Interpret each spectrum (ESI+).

{"spectrum": "S1", "selected_ion_mz": 197.0649, "charge": "1+", "ions": [[41.924, 3], [42.034, 83, "C2H4N+"], [43.017, 10, "C2H3O+"], [43.024, 2], [44.013, 12, "CH2NO+"], [53.012, 3], [54.021, 6], [55.017, 3], [55.054, 4], [69.007, 7, "C2HN2O+"], [69.044, 19, "C3H5N2+"], [70.041, 5], [71.023, 11, "C2H3N2O+"], [84.081, 5], [85.075, 4], [140.044, 100, "C5H6N3O2+ (loss of C2H3NO)"], [141.047, 6], [150.090, 3], [151.059, 5], [158.055, 4], [182.042, 18, "C6H6N4O3+•"], [197.066, 73, "precursor"]]}
Interpretation: The ion is C7H9N4O3+. (p = 1.00). Elutes at 5.8 min. Collision energy 20.

{"spectrum": "S2", "selected_ion_mz": 356.1306, "charge": "1+", "ions": [[45.033, 10, "C2H5O+"], [53.039, 11], [56.049, 6, "C3H6N+"], [57.035, 10], [67.040, 5], [73.028, 7, "C3H5O2+"], [82.063, 6], [85.028, 5, "C4H5O2+"], [103.053, 9, "C8H7+"], [113.024, 5], [121.064, 98, "C8H9O+"], [122.068, 8], [131.028, 6], [131.086, 5], [138.090, 30, "C8H12NO+"], [173.089, 5], [179.082, 9], [180.064, 8, "C9H10NO3+"], [180.101, 100, "C10H14NO2+"], [180.138, 14], [181.103, 8], [182.080, 7, "C9H12NO3+"]]}
Interpretation: Ion C16H22NO8+, likely [M+H]+ of C16H21NO8; structure open. (p = 0.92). Elutes at 5.8 min. Collision energy 20.
Candidates for C16H21NO8 [M+H]+, with the chance of each: CC(=O)NCCc1ccc(OC2OC(C(=O)O)C(O)C(O)C2O)cc1 (in silico) 0.21; none of these 0.79

{"spectrum": "S3", "selected_ion_mz": 224.1261, "charge": "1+", "ions": [[41.038, 35, "C3H5+"], [43.017, 30, "C2H3O+"], [53.040, 21], [55.053, 13, "C4H7+"], [57.021, 17], [57.057, 16], [58.064, 8, "C3H8N+"], [59.048, 17, "C3H7O+"], [91.053, 14, "C7H7+"], [105.069, 25, "C8H9+"], [107.050, 12], [113.070, 18], [117.077, 10], [118.072, 10], [146.062, 11], [148.073, 11], [160.110, 100, "C11H14N+ (loss of CH2O2 + H2O)"], [161.116, 16], [178.123, 60], [205.070, 27], [206.134, 12], [207.113, 9]]}
Interpretation: The ion is C12H18NO3+. (p = 0.99). Elutes at 5.8 min. Collision energy 20.

{"spectrum": "S4", "selected_ion_mz": 356.1311, "charge": "1+", "ions": [[43.018, 7, "C2H3O+"], [45.033, 11, "C2H5O+"], [71.012, 8, "C3H3O2+"], [73.027, 14, "C3H5O2+"], [85.027, 9, "C4H5O2+"], [91.053, 5, "C7H7+"], [93.069, 13, "C7H9+"], [103.053, 8, "C8H7+"], [113.021, 5], [121.064, 100, "C8H9O+"], [122.068, 7], [131.032, 4, "C5H7O4+"], [134.057, 5], [134.096, 5, "C9H12N+"], [136.075, 6, "C8H10NO+"], [138.091, 7, "C8H12NO+"], [155.116, 4], [162.054, 5, "C9H8NO2+"], [177.088, 4], [180.064, 7, "C9H10NO3+"], [180.100, 79, "C10H14NO2+"], [180.137, 5, "C11H18NO+"]]}
Interpretation: Ion C16H22NO8+, likely [M+H]+ of C16H21NO8; structure open. (p = 0.93). Elutes at 5.8 min. Collision energy 20.
Candidates for C16H21NO8 [M+H]+, with the chance of each: CC(=O)NCCc1ccc(OC2OC(C(=O)O)C(O)C(O)C2O)cc1 (in silico) 0.21; none of these 0.79

{"spectrum": "S5", "selected_ion_mz": 140.0440, "charge": "1+", "ions": [[40.017, 3], [42.034, 100, "C2H4N+ (loss of C3H2N2O2)"], [43.018, 7, "C2H3O+ (loss of C3H3N3O)"], [43.030, 4], [43.035, 4], [44.013, 3], [69.044, 42, "C3H5N2+ (loss of C2HNO2)"], [71.024, 3], [140.042, 4]]}
Interpretation: The ion is C5H6N3O2+. May be an in-source fragment. (p = 1.00). Elutes at 5.8 min. Collision energy 20.

{"spectrum": "S6", "selected_ion_mz": 276.1776, "charge": "1+", "ions": [[43.018, 9, "C2H3O+"], [43.023, 11], [43.054, 13, "C3H7+"], [44.052, 9], [55.054, 100, "C4H7+"], [57.033, 34, "C3H5O+"], [58.065, 14, "C3H8N+"], [58.079, 10], [60.080, 82, "C3H10N+"], [69.070, 12, "C5H9+"], [71.048, 10, "C4H7O+"], [82.065, 10, "C5H8N+"], [84.042, 9], [84.081, 20, "C5H10N+"], [85.028, 89, "C4H5O2+"], [88.040, 10, "C3H6NO2+"], [115.073, 14], [128.069, 14, "C6H10NO2+"], [144.101, 12, "C7H14NO2+"], [190.092, 11], [195.043, 9], [276.174, 21]]}
Interpretation: CAR 6:0;O, C13H25NO5, [M+H]+; acylcarnitine by its class-specific fragments. Only the carbons, unsaturation and extra oxygens of the chain are known. Elutes at 5.8 min. Collision energy 20.

{"spectrum": "S7", "selected_ion_mz": 304.1723, "charge": "1+", "ions": [[41.039, 11, "C3H5+"], [43.018, 39, "C2H3O+"], [44.049, 24, "C2H6N+"], [57.034, 13, "C3H5O+"], [60.080, 76, "C3H10N+"], [69.069, 11, "C5H9+"], [70.028, 27, "C3H4NO+"], [85.028, 33, "C4H5O2+"], [86.096, 42, "C5H12N+"], [97.063, 14, "C6H9O+"], [125.059, 45, "C7H9O2+"], [127.058, 11], [129.054, 54, "C6H9O3+"], [132.101, 17, "C6H14NO2+"], [143.069, 55, "C7H11O3+"], [143.117, 14], [144.102, 14, "C7H14NO2+"], [145.060, 11], [173.054, 14], [199.095, 25, "C10H15O4+"], [227.089, 34, "C11H15O5+ (loss of C3H11NO)"], [304.173, 100, "precursor"]]}
Interpretation: CAR 7:1;O2, C14H25NO6, [M+H]+; acylcarnitine by its class-specific fragments. Elutes at 5.8 min. Collision energy 20.

{"spectrum": "S8", "selected_ion_mz": 276.1781, "charge": "1+", "ions": [[41.038, 37, "C3H5+"], [43.018, 26, "C2H3O+"], [45.037, 10], [45.057, 11], [55.017, 11, "C3H3O+"], [55.054, 100, "C4H7+"], [57.032, 25, "C3H5O+"], [59.049, 8, "C3H7O+"], [60.082, 33], [67.053, 8], [73.064, 11, "C4H9O+"], [84.044, 8, "C4H6NO+"], [85.027, 80, "C4H5O2+"], [86.032, 9], [115.073, 8], [128.069, 44, "C6H10NO2+"], [129.077, 10], [144.100, 19, "C7H14NO2+"], [152.058, 9], [217.104, 14], [258.152, 13], [276.179, 57, "precursor"]]}
Interpretation: Fragments are those of a acylcarnitine. Mass fits CAR 6:0;O, C13H25NO5, as [M+H]+. Elutes at 5.8 min. Collision energy 20.

{"spectrum": "S9", "selected_ion_mz": 290.1573, "charge": "1+", "ions": [[42.033, 24, "C2H4N+"], [43.017, 44, "C2H3O+"], [45.032, 20], [45.058, 14], [55.018, 27, "C3H3O+"], [55.054, 15, "C4H7+"], [57.032, 32], [60.080, 49, "C3H10N+"], [69.069, 27, "C5H9+"], [73.028, 19, "C3H5O2+"], [83.084, 14, "C6H11+"], [85.028, 39, "C4H5O2+"], [101.021, 35], [108.080, 16, "C7H10N+"], [129.053, 28, "C6H9O3+"], [144.102, 18], [179.069, 30, "C10H11O3+"], [185.043, 18], [230.135, 14], [246.145, 15], [274.140, 19], [290.159, 100, "precursor"]]}
Interpretation: CAR 6:1;O2, C13H23NO6, [M+H]+; acylcarnitine by its class-specific fragments. Elutes at 5.8 min. Collision energy 20.

{"spectrum": "S10", "selected_ion_mz": 197.0650, "charge": "1+", "ions": [[42.034, 22, "C2H4N+"], [43.018, 3], [69.044, 15, "C3H5N2+"], [71.025, 4], [112.049, 4], [121.027, 6], [140.045, 100, "C5H6N3O2+ (loss of C2H3NO)"], [141.047, 5], [142.063, 2], [166.023, 4], [179.055, 3], [182.042, 16, "C6H6N4O3+•"], [197.065, 81, "precursor"]]}
Interpretation: The ion is C7H9N4O3+. Class: Imidazopyrimidines. (p = 1.00). Elutes at 5.8 min. Collision energy 20.

{"spectrum": "S11", "selected_ion_mz": 304.1728, "charge": "1+", "ions": [[41.038, 42, "C3H5+"], [43.018, 55, "C2H3O+"], [44.049, 40, "C2H6N+"], [57.033, 57, "C3H5O+"], [60.080, 81, "C3H10N+"], [69.070, 40, "C5H9+"], [70.028, 44, "C3H4NO+"], [74.023, 18, "C2H4NO2+"], [85.028, 95, "C4H5O2+"], [86.097, 52, "C5H12N+"], [115.074, 24, "C6H11O2+"], [125.058, 36], [132.101, 50, "C6H14NO2+"], [143.069, 61, "C7H11O3+"], [143.114, 22], [145.060, 30], [173.053, 22], [199.095, 23, "C10H15O4+"], [227.090, 22, "C11H15O5+ (loss of C3H11NO)"], [241.133, 17], [245.098, 17], [304.174, 100, "precursor"]]}
Interpretation: Fragments are those of a acylcarnitine. Mass fits CAR 7:1;O2, C14H25NO6, as [M+H]+. Elutes at 5.8 min. Collision energy 20.

{"spectrum": "S12", "selected_ion_mz": 276.1779, "charge": "1+", "ions": [[41.039, 11, "C3H5+"], [43.017, 45, "C2H3O+"], [44.048, 10, "C2H6N+"], [44.058, 9], [55.054, 75, "C4H7+"], [57.034, 19, "C3H5O+"], [59.073, 9], [60.080, 91, "C3H10N+"], [61.084, 12], [69.068, 13], [69.077, 10], [84.041, 9], [85.028, 100, "C4H5O2+"], [103.037, 16], [115.075, 12, "C6H11O2+"], [128.070, 50, "C6H10NO2+"], [144.100, 20, "C7H14NO2+"], [145.048, 20, "C6H9O4+"], [189.052, 9], [217.105, 17, "C10H17O5+ (loss of C3H9N)"], [218.117, 10], [276.179, 71, "precursor"]]}
Interpretation: CAR 6:0;O, C13H25NO5, [M+H]+; acylcarnitine by its class-specific fragments. Elutes at 5.8 min. Collision energy 20.

{"spectrum": "S13", "selected_ion_mz": 121.0272, "charge": "1+", "ions": [[43.017, 4], [51.023, 11, "C4H3+ (loss of C3H2O2)"], [53.001, 3], [54.009, 5], [55.006, 5], [65.038, 100, "C5H5+ (loss of C2O2)"], [79.018, 5, "C5H3O+ (loss of C2H2O)"]]}
Interpretation: The ion is C7H5O2+. (p = 1.00). Elutes at 5.8 min. Collision energy 20.

{"spectrum": "S14", "selected_ion_mz": 298.0941, "charge": "1+", "ions": [[41.038, 3, "C3H5+"], [42.034, 9], [43.017, 6], [44.051, 4], [46.065, 3], [46.994, 3, "CH3S+"], [53.038, 5], [57.034, 4, "C3H5O+"], [57.071, 3], [59.048, 3], [60.080, 6], [61.010, 27, "C2H5S+"], [75.026, 3, "C3H7S+"], [81.034, 7], [119.034, 18, "C5H3N4+"], [122.057, 3], [136.061, 100, "C5H6N5+"], [137.059, 8], [145.032, 3], [185.070, 3], [209.124, 3], [235.085, 3]]}
Interpretation: C11H15N5O3S, [M+H]+: 5'-methylthioadenosine or an isomer (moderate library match). CSCC1OC(n2cnc3c(N)ncnc32)C(O)C1O. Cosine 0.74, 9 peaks. Elutes at 5.8 min. Collision energy 20.

{"spectrum": "S15", "selected_ion_mz": 121.0273, "charge": "1+", "ions": [[41.038, 6], [42.034, 4], [50.015, 7], [51.022, 9, "C4H3+ (loss of C3H2O2)"], [53.001, 11, "C3HO+ (loss of C4H4O)"], [53.038, 10], [55.018, 5, "C3H3O+ (loss of C4H2O)"], [55.053, 7], [65.038, 100, "C5H5+ (loss of C2O2)"], [78.032, 5]]}
Interpretation: The ion is C7H5O2+. (p = 1.00). Elutes at 5.8 min. Collision energy 20.

{"spectrum": "S16", "selected_ion_mz": 140.0441, "charge": "1+", "ions": [[42.034, 100, "C2H4N+ (loss of C3H2N2O2)"], [43.018, 31, "C2H3O+ (loss of C3H3N3O)"], [44.013, 28, "CH2NO+ (loss of C4H4N2O)"], [52.017, 4], [54.021, 9], [55.019, 4], [55.026, 4], [58.994, 5], [65.044, 5], [67.031, 15], [69.044, 49, "C3H5N2+ (loss of C2HNO2)"], [69.995, 6], [71.025, 10], [140.045, 6, "precursor"]]}
Interpretation: The ion is C5H6N3O2+. May be an in-source fragment. (p = 1.00). Elutes at 5.8 min. Collision energy 20.

{"spectrum": "S17", "selected_ion_mz": 247.1265, "charge": "1+", "ions": [[41.038, 12, "C3H5+"], [42.034, 9, "C2H4N+"], [43.018, 40, "C2H3O+"], [43.053, 21, "C3H7+"], [44.049, 90, "C2H6N+"], [45.053, 10], [46.028, 41, "CH4NO+"], [55.018, 6, "C3H3O+"], [55.054, 6, "C4H7+"], [56.049, 9, "C3H6N+"], [60.044, 6, "C2H6NO+"], [70.028, 66, "C3H4NO+"], [74.023, 68, "C2H4NO2+"], [76.030, 7], [86.096, 100, "C5H12N+"], [95.047, 7], [106.065, 6, "C7H8N+"], [121.026, 6], [132.101, 29, "C6H14NO2+"], [155.117, 9, "C8H15N2O+ (loss of C2H4O4)"], [201.119, 9], [229.123, 9]]}
Interpretation: Ion C10H19N2O5+, likely [M+H]+ of C10H18N2O5; structure open. (p = 0.96). Elutes at 5.8 min. Collision energy 20.
Candidates for C10H18N2O5 [M+H]+, with the chance of each: beta-Aspartylleucine, CC(C)CC(NC(=O)CC(N)C(=O)O)C(=O)O 0.35; none of these 0.65

{"spectrum": "S18", "selected_ion_mz": 247.1265, "charge": "1+", "ions": [[41.038, 13, "C3H5+"], [43.018, 35, "C2H3O+"], [43.054, 8, "C3H7+"], [44.049, 100, "C2H6N+"], [46.028, 56, "CH4NO+"], [53.037, 6, "C4H5+"], [55.053, 4, "C4H7+"], [60.044, 5, "C2H6NO+"], [69.069, 8, "C5H9+"], [70.029, 90, "C3H4NO+"], [70.065, 5, "C4H8N+"], [72.081, 6], [74.023, 58, "C2H4NO2+"], [86.096, 97, "C5H12N+"], [87.100, 5], [88.039, 5, "C3H6NO2+"], [103.053, 4, "C8H7+"], [132.101, 28, "C6H14NO2+"], [155.117, 8, "C8H15N2O+ (loss of C2H4O4)"], [184.094, 4], [201.122, 21, "C9H17N2O3+ (loss of CH2O2)"], [229.132, 6]]}
Interpretation: Ion C10H19N2O5+, likely [M+H]+ of C10H18N2O5; structure open. (p = 0.99). Elutes at 5.8 min. Collision energy 20.
Candidates for C10H18N2O5 [M+H]+, with the chance of each: beta-Aspartylleucine, CC(C)CC(NC(=O)CC(N)C(=O)O)C(=O)O 0.35; none of these 0.65

{"spectrum": "S19", "selected_ion_mz": 247.1266, "charge": "1+", "ions": [[41.038, 11, "C3H5+"], [42.035, 3], [43.018, 25, "C2H3O+"], [43.054, 4], [44.049, 96, "C2H6N+"], [46.029, 67, "CH4NO+"], [60.043, 5, "C2H6NO+"], [69.072, 4], [70.028, 74, "C3H4NO+"], [71.031, 5], [72.081, 3], [74.023, 87, "C2H4NO2+"], [86.095, 100, "C5H12N+"], [87.098, 5], [132.101, 23, "C6H14NO2+"], [150.051, 3], [155.115, 12], [184.094, 3], [201.121, 37, "C9H17N2O3+ (loss of CH2O2)"], [202.124, 4], [229.121, 3], [247.126, 4, "precursor"]]}
Interpretation: Ion C10H19N2O5+, likely [M+H]+ of C10H18N2O5; structure open. (p = 1.00). Elutes at 5.8 min. Collision energy 20.
Candidates for C10H18N2O5 [M+H]+, with the chance of each: beta-Aspartylleucine, CC(C)CC(NC(=O)CC(N)C(=O)O)C(=O)O 0.35; none of these 0.65

{"spectrum": "S20", "selected_ion_mz": 197.0651, "charge": "1+", "ions": [[40.025, 10], [42.034, 61, "C2H4N+"], [42.043, 10], [43.018, 34, "C2H3O+"], [43.029, 18], [51.020, 8], [54.022, 15], [55.017, 10, "C3H3O+"], [55.054, 9, "C4H7+"], [65.038, 23, "C5H5+"], [69.044, 31, "C3H5N2+"], [69.066, 7], [99.062, 8], [112.049, 8, "C4H6N3O+ (loss of C3H3NO2)"], [121.027, 47], [122.031, 12], [140.044, 100, "C5H6N3O2+ (loss of C2H3NO)"], [141.051, 10], [167.026, 8], [178.084, 7], [182.041, 10], [197.065, 85, "precursor"]]}
Interpretation: Ion C7H9N4O3+, likely [M+H]+ of C7H8N4O3; structure open. (p = 0.94). Elutes at 5.8 min. Collision energy 20.
Candidates for C7H8N4O3 [M+H]+, with the chance of each: 1,7-dimethyluric acid, Cn1c(=O)[nH]c2[nH]c(=O)n(C)c2c1=O 0.47; 1,9-dimethyluric acid, Cn1c(=O)[nH]c2c([nH]c(=O)n2C)c1=O 0.05; none of these 0.48

{"spectrum": "S21", "selected_ion_mz": 254.1001, "charge": "1+", "ions": [[43.018, 11, "C2H3O+"], [44.049, 8, "C2H6N+"], [45.033, 100, "C2H5O+"], [53.040, 9], [56.049, 7, "C3H6N+"], [65.038, 12, "C5H5+"], [80.049, 7, "C5H6N+"], [84.078, 6], [91.054, 13, "C7H7+"], [107.047, 12], [109.025, 7], [118.061, 8], [123.042, 23], [133.081, 8], [135.068, 25, "C8H9NO+•"], [145.063, 6, "C10H9O+"], [162.090, 7, "C10H12NO+ (loss of C2H4O4)"], [191.069, 29, "C11H11O3+ (loss of CH5NO2)"], [195.065, 16], [208.095, 26, "C11H14NO3+ (loss of CH2O2)"], [209.099, 11], [227.173, 10]]}
Interpretation: Ion C12H16NO5+, likely [M+H]+ of C12H15NO5; structure open. Class: Carboxylic acids and derivatives. (p = 0.93). Elutes at 5.8 min. Collision energy 20.

{"spectrum": "S22", "selected_ion_mz": 254.0998, "charge": "1+", "ions": [[43.017, 22, "C2H3O+"], [44.050, 13, "C2H6N+"], [45.033, 100, "C2H5O+"], [56.047, 7], [65.039, 6, "C5H5+"], [72.080, 6, "C4H10N+"], [77.038, 9, "C6H5+"], [84.044, 8, "C4H6NO+"], [84.080, 7, "C5H10N+"], [91.054, 8, "C7H7+"], [95.049, 7], [123.042, 13, "C7H7O2+"], [135.066, 8], [145.064, 7, "C10H9O+"], [161.069, 8], [162.091, 12], [163.074, 12, "C10H11O2+ (loss of C2H5NO3)"], [191.071, 6], [195.064, 18, "C10H11O4+ (loss of C2H5NO)"], [208.096, 27, "C11H14NO3+ (loss of CH2O2)"], [209.097, 8], [227.173, 11]]}
Interpretation: Ion formula probably C12H16NO5+. (p = 0.85). Elutes at 5.8 min. Collision energy 20.

{"spectrum": "S23", "selected_ion_mz": 188.0688, "charge": "1+", "ions": [[42.041, 10], [43.040, 11], [63.024, 14], [65.039, 12, "C5H5+"], [89.043, 11], [90.047, 11], [92.057, 11], [96.043, 12, "C5H6NO+ (loss of C6H4O)"], [103.055, 11], [115.053, 67, "C9H7+ (loss of C2H3NO2)"], [117.056, 26, "C8H7N+•"], [117.068, 10], [118.065, 98, "C8H8N+ (loss of C3H2O2)"], [133.077, 11], [140.048, 13, "C10H6N+ (loss of CH4O2)"], [141.057, 13, "C10H7N+•"], [142.064, 19, "C10H8N+ (loss of CH2O2)"], [143.072, 12, "C10H9N+•"], [144.080, 45, "C10H10N+ (loss of CO2)"], [146.059, 100, "C9H8NO+ (loss of C2H2O)"], [147.063, 13], [170.057, 26]]}
Interpretation: The ion is C11H10NO2+. May be an in-source fragment. (p = 1.00). Elutes at 5.9 min. Collision energy 20.

{"spectrum": "S24", "selected_ion_mz": 316.1727, "charge": "1+", "ions": [[41.038, 10, "C3H5+"], [43.018, 21, "C2H3O+"], [43.048, 13], [44.050, 31, "C2H6N+"], [55.018, 14, "C3H3O+"], [57.034, 14], [60.080, 47, "C3H10N+"], [70.065, 12, "C4H8N+"], [81.069, 14, "C6H9+"], [85.028, 100, "C4H5O2+"], [109.062, 17], [111.081, 11], [132.088, 11], [137.059, 58, "C8H9O2+"], [153.054, 11, "C8H9O3+"], [157.049, 14, "C7H9O4+"], [159.073, 19], [211.095, 17, "C11H15O4+"], [211.104, 17], [239.089, 16, "C12H15O5+ (loss of C3H11NO)"], [240.099, 11], [316.174, 76, "precursor"]]}
Interpretation: [M+H]+ of CAR 8:2;O2, C15H25NO6 (rule-based lipid annotation). Elutes at 5.9 min. Collision energy 20.

{"spectrum": "S25", "selected_ion_mz": 261.1420, "charge": "1+", "ions": [[41.038, 20], [44.049, 10], [56.049, 21, "C3H6N+"], [69.069, 21], [70.072, 3], [84.044, 53, "C4H6NO+"], [84.079, 3], [85.047, 3], [86.096, 100, "C5H12N+"], [87.100, 5], [98.066, 3], [130.050, 20, "C5H8NO3+"], [130.979, 3], [132.101, 23, "C6H14NO2+"], [137.064, 3], [170.116, 6, "C9H16NO2+ (loss of C2H5NO3)"], [174.090, 3], [197.130, 4], [198.111, 29, "C10H16NO3+ (loss of CH5NO2)"], [199.118, 3], [226.093, 3], [244.119, 12]]}
Interpretation: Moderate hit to gamma-Glutamylleucine, CC(C)CC(N=C(O)CCC(N)C(=O)O)C(=O)O; C11H20N2O5 as [M+H]+. The formula is firmer than the structure. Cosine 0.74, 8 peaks. Elutes at 5.9 min. Collision energy 20.

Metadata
Organism: Homo sapiens
MS platform: Bruker TIMS tof MS
Extract: FASP residue (concentrate)
Material: urine
Sample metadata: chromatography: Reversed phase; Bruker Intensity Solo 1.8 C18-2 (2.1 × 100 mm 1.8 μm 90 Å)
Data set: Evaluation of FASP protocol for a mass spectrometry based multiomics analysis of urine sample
